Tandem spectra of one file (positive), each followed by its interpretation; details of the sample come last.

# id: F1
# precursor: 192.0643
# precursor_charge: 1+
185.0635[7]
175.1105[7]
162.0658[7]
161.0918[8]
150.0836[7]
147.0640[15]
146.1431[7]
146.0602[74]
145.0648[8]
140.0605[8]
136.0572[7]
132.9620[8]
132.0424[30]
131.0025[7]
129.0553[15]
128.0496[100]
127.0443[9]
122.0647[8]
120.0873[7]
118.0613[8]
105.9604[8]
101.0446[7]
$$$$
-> Ion C10H10NO3+, likely [M+H]+ of C10H9NO3; structure open. Confidence 0.90. tR 2.8 min.
Possible structures for C10H9NO3 [M+H]+ (probability): (2-oxo-2,3-dihydro-1H-indol-3-yl)acetic acid, O=C(O)CC1C(O)=Nc2ccccc21 (0.27) | 5-hydroxyindole-3-acetic acid, O=C(O)Cc1c[nH]c2ccc(O)cc12 (0.04) | something else (0.69)
Peak formulas, by exact mass: 128.0496: C9H6N+ (CH2O2 + H2O lost) | 146.0602: C9H8NO+ (CH2O2 lost)

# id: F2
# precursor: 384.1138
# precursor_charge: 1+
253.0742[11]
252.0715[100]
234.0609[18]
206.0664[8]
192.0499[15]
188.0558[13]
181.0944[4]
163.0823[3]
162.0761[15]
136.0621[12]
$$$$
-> C14H17N5O8, [M+H]+: S-N6-succinyladenosine or an isomer (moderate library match). O=C(O)CC(Nc1ncnc2c1ncn2C1OC(CO)C(O)C1O)C(=O)O. tR 0.6 min.
Peak formulas, by exact mass: 136.0621: C5H6N5+ | 252.0715: C9H10N5O4+

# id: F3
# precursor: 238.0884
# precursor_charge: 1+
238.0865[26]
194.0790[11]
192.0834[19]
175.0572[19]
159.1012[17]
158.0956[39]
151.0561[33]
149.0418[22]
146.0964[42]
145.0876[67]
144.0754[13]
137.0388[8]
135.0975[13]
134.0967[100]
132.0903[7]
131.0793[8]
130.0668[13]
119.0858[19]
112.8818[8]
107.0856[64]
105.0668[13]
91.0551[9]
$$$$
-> Ion C12H16NO2S+, likely [M+H]+ of C12H15NO2S; structure open. Confidence 0.96. tR 4.2 min.
Possible structures for C12H15NO2S [M+H]+ (probability): 2-(3,4-dimethylphenyl)-1,3-thiazolidine-4-carboxylic acid, Cc1ccc(C2NC(C(=O)O)CS2)cc1C (0.16) | 2-(3,5-dimethylphenyl)-1,3-thiazolidine-4-carboxylic acid, Cc1cc(C)cc(C2NC(C(=O)O)CS2)c1 (0.16) | something else (0.68)
Peak formulas, by exact mass: 107.0856: C8H11+ | 119.0858: C9H11+ | 134.0967: C9H12N+ | 145.0876: C10H11N+• | 146.0964: C10H12N+ (C2H4O2S lost) | 149.0418: C9H9S+ (C3H7NO2 lost) | 151.0561: C9H11S+ (C3H5NO2 lost) | 158.0956: C11H12N+ (CH4O2S lost) | 175.0572: C11H11S+ (CH5NO2 lost) | 192.0834: C11H14NS+ (CH2O2 lost) | 238.0865: precursor

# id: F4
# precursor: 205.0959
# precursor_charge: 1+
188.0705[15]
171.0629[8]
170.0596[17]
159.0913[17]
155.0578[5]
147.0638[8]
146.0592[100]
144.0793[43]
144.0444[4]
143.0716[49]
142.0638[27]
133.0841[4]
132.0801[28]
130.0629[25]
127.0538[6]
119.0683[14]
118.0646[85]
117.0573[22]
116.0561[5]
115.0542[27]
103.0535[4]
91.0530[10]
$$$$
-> Neutral formula C11H12N2O2 ([M+H]+); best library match Tryptophan, SMILES NC(Cc1c[nH]c2ccccc12)C(=O)O. tR 0.9 min.
Peak formulas, by exact mass: 91.0530: C7H7+ | 115.0542: C9H7+ (C2H6N2O2 lost) | 117.0573: C8H7N+• | 118.0646: C8H8N+ from *c1c[nH]c2ccccc12 | 127.0538: C10H7+ (CH6N2O2 lost) | 132.0801: C9H10N+ from *Cc1c[nH]c2ccccc12 | 142.0638: C10H8N+ (CH5NO2 lost) | 143.0716: C10H9N+• | 144.0793: C10H10N+ (CH3NO2 lost) | 146.0592: C9H8NO+ (C2H5NO lost) | 159.0913: C10H11N2+ tryptophan immonium | 170.0596: C11H8NO+ (H2O + NH3 lost) | 188.0705: C11H10NO2+ (NH3 lost)

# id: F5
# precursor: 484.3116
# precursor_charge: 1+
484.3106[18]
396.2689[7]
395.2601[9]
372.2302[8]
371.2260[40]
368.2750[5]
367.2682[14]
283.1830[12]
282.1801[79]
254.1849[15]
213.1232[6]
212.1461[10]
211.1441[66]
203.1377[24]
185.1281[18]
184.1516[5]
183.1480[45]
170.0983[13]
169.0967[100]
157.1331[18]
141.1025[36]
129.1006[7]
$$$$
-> Ion C23H42N5O6+, likely [M+H]+ of C23H41N5O6; structure open. Confidence 0.95. tR 3.7 min.
Peak formulas, by exact mass: 141.1025: C7H13N2O+ | 157.1331: C8H17N2O+ | 169.0967: C8H13N2O2+ | 183.1480: C10H19N2O+ | 185.1281: C9H17N2O2+ | 203.1377: C9H19N2O3+ | 211.1441: C11H19N2O2+ | 213.1232: C10H17N2O3+ | 254.1849: C13H24N3O2+ | 282.1801: C14H24N3O3+ | 367.2682: C19H35N4O3+ | 368.2750: C16H38N3O6+ | 371.2260: C17H31N4O5+ | 484.3106: precursor

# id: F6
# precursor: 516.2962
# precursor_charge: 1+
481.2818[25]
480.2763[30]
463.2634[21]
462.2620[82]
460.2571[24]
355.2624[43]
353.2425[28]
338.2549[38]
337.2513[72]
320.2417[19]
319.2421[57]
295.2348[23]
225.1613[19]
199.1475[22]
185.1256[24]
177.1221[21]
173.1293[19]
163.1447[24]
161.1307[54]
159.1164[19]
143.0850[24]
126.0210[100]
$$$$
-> Ion C26H46NO7S+, likely [M+H]+ of C26H45NO7S; structure open. Confidence 0.82. tR 5.3 min.
Possible structures for C26H45NO7S [M+H]+ (probability): taurohyocholic acid, CC(CCC(=O)NCCS(=O)(=O)O)C1CCC2C3C(O)C(O)C4CC(O)CCC4(C)C3CCC12C (0.30) | CC(CCC(=O)NCCS(=O)(=O)O)C1CCC2C3CC(O)C4CC(O)CCC4(C)C3CC(O)C12C (0.05) | CC(CCC(=O)NCCS(=O)(=O)O)C1CCC2C3(O)CCC4CC(O)CCC4(C)C3CC(O)C12C (0.04) | something else (0.61)
Peak formulas, by exact mass: 126.0210: C2H8NO3S+ | 143.0850: C11H11+ | 159.1164: C12H15+ | 199.1475: C15H19+ | 319.2421: C24H31+ | 320.2417: C16H34NO5+ | 337.2513: C24H33O+ | 355.2624: C24H35O2+ | 480.2763: C26H42NO5S+ (2 H2O lost) | 481.2818: C26H43NO5S+•

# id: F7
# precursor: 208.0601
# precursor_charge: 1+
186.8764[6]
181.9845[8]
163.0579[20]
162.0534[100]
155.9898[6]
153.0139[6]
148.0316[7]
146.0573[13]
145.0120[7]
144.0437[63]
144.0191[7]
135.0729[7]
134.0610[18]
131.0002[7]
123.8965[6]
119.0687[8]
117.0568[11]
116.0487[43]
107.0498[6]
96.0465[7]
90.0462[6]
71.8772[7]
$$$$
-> Ion formula C10H10NO4+; adduct and structure open. Confidence 0.93. tR 1.7 min.
Peak formulas, by exact mass: 116.0487: C8H6N+ (C2H4O4 lost) | 117.0568: C8H7N+• | 144.0437: C9H6NO+ (CH2O2 + H2O lost) | 162.0534: C9H8NO2+ (CH2O2 lost)

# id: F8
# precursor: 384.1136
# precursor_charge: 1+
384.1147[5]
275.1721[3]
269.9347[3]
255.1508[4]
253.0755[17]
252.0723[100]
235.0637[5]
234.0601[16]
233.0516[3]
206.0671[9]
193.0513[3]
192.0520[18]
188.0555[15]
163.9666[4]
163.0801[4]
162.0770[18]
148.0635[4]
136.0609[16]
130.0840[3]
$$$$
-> Tentative: S-N6-succinyladenosine (C14H17N5O8, [M+H]+), O=C(O)CC(Nc1ncnc2c1ncn2C1OC(CO)C(O)C1O)C(=O)O, or a close isomer. tR 0.6 min.
Peak formulas, by exact mass: 162.0770: C7H8N5+ | 206.0671: C8H8N5O2+ | 252.0723: C9H10N5O4+ | 384.1147: precursor

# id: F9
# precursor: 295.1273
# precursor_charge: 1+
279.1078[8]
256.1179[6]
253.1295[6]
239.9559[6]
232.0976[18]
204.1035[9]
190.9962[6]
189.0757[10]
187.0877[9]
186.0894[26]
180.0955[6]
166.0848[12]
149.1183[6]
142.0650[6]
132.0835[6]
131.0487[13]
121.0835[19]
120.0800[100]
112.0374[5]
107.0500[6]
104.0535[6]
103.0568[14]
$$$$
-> Ion C14H19N2O5+, likely [M+H]+ of C14H18N2O5; structure open. Likely class: Carboxylic acids and derivatives. Confidence 0.96. tR 1.5 min.
Possible structures for C14H18N2O5 [M+H]+ (probability): Glutamylphenylalanine, NC(CCC(=O)NC(Cc1ccccc1)C(=O)O)C(=O)O (0.38) | something else (0.62)
Peak formulas, by exact mass: 120.0800: C8H10N+ | 131.0487: C9H7O+ | 142.0650: C10H8N+ | 166.0848: C9H12NO2+ | 189.0757: C8H13O5+ | 256.1179: C12H18NO5+ (C2HN lost)

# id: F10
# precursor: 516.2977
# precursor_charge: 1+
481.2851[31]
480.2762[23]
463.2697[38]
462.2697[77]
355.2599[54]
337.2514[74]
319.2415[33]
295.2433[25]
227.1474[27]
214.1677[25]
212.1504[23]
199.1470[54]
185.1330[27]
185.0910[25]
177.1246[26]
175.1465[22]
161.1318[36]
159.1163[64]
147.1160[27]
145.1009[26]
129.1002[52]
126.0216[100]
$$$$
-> Ion C26H46NO7S+, likely [M+H]+ of C26H45NO7S; structure open. Confidence 0.94. tR 5.1 min.
Possible structures for C26H45NO7S [M+H]+ (probability): taurohyocholic acid, CC(CCC(=O)NCCS(=O)(=O)O)C1CCC2C3C(O)C(O)C4CC(O)CCC4(C)C3CCC12C (0.30) | CC(CCC(=O)NCCS(=O)(=O)O)C1CCC2C3(O)CCC4CC(O)CCC4(C)C3CC(O)C12C (0.05) | CC(CCC(=O)NCCS(=O)(=O)O)C1CCC2C3CC(O)C4CC(O)CCC4(C)C3CC(O)C12C (0.03) | something else (0.62)
Peak formulas, by exact mass: 126.0216: C2H8NO3S+ | 145.1009: C11H13+ | 147.1160: C11H15+ | 159.1163: C12H15+ | 161.1318: C12H17+ | 175.1465: C13H19+ | 199.1470: C15H19+ | 295.2433: C19H35S+ | 319.2415: C24H31+ | 337.2514: C24H33O+ | 355.2599: C24H35O2+ | 463.2697: C23H43O7S+ (C3H3N lost) | 480.2762: C26H42NO5S+ (2 H2O lost) | 481.2851: C26H43NO5S+•

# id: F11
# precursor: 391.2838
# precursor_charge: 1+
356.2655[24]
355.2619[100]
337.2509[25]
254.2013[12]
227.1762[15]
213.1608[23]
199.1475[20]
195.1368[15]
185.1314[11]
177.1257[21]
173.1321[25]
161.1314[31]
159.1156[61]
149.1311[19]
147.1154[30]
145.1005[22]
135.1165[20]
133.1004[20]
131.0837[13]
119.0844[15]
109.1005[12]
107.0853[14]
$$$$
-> Ion C24H39O4+, likely [M+H]+ of C24H38O4; structure open. Confidence 0.81. tR 6.2 min.
Possible structures (probability): CC(CCC(=O)O)C1CCC2C3CC(=O)C4CC(O)CCC4(C)C3CCC12C as [M+H]+ (0.16) | 3beta,7beta-Dihydroxychol-5-en-24-oic Acid, CC(CCC(=O)O)C1CCC2C3C(O)C=C4CC(O)CCC4(C)C3CCC12C as [M+H]+ (0.06) | Muricholic acid, CC(CCC(=O)O)C1CCC2C3C(O)C(O)C4CC(O)CCC4(C)C3CCC12C as [M+H-H2O]+ (0.04) | 12alpha-hydroxy-3-oxo-5beta-cholan-24-oate, CC(CCC(=O)O)C1CCC2C3CCC4CC(=O)CCC4(C)C3CC(O)C12C as [M+H]+ (0.04) | something else (0.70)
Peak formulas, by exact mass: 107.0853: C8H11+ | 109.1005: C8H13+ | 119.0844: C9H11+ | 133.1004: C10H13+ | 135.1165: C10H15+ | 145.1005: C11H13+ | 147.1154: C11H15+ | 149.1311: C11H17+ | 159.1156: C12H15+ | 161.1314: C12H17+ | 173.1321: C13H17+ | 177.1257: C12H17O+ | 185.1314: C14H17+ | 195.1368: C12H19O2+ | 199.1475: C15H19+ | 254.2013: C19H26+• | 337.2509: C24H33O+ (3 H2O lost) | 355.2619: C24H35O2+ (2 H2O lost)

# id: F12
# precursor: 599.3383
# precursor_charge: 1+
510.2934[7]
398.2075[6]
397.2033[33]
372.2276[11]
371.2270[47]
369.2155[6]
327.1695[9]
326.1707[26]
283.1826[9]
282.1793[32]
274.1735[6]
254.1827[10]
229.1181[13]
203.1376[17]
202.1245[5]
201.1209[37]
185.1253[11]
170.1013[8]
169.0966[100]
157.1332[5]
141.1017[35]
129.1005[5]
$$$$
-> Ion C27H47N6O9+, likely [M+H]+ of C27H46N6O9; structure open. Confidence 0.98. tR 3.9 min.
Peak formulas, by exact mass: 141.1017: C7H13N2O+ | 157.1332: C8H17N2O+ | 169.0966: C8H13N2O2+ | 203.1376: C9H19N2O3+ | 254.1827: C8H24N5O4+ | 282.1793: C14H24N3O3+ | 326.1707: C15H24N3O5+ | 327.1695: C19H23N2O3+ | 397.2033: C13H29N6O8+

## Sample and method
Organism or sample type: Mus musculus
Acquired on: maXis
Preparation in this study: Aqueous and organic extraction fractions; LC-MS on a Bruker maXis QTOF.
Extract: aqueous
Title: Mouse dataset
Keywords: Mouse
MassIVE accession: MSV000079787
